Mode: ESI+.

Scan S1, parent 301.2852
* 186.0804; 9
* 188.0861; 9
* 196.2084; 11
* 198.2214; 100 [C13H28N+]
* 199.2216; 16
* 210.2305; 17
* 214.1770; 7
* 214.2207; 8
* 218.1573; 7
* 220.1041; 7
* 224.2370; 60 [C15H30N+]
* 225.2413; 9
* 238.2546; 21
* 254.2432; 19
* 255.1486; 21
* 266.1744; 21
* 266.2401; 18
* 267.2497; 16
* 268.1887; 7
* 283.0905; 10
* 284.2594; 59 [C17H34NO2+]
* 301.2849; 29 [precursor]
Best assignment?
Ion formula C17H37N2O2+; adduct and structure open. It comes off at 283 s.

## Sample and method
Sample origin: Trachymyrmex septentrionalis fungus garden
Acquired on: maXis
Extract: dichloromethane/methanol
Method: C18 reversed phase, ESI, maXis Q-TOF
Material: fungus garden
Dataset: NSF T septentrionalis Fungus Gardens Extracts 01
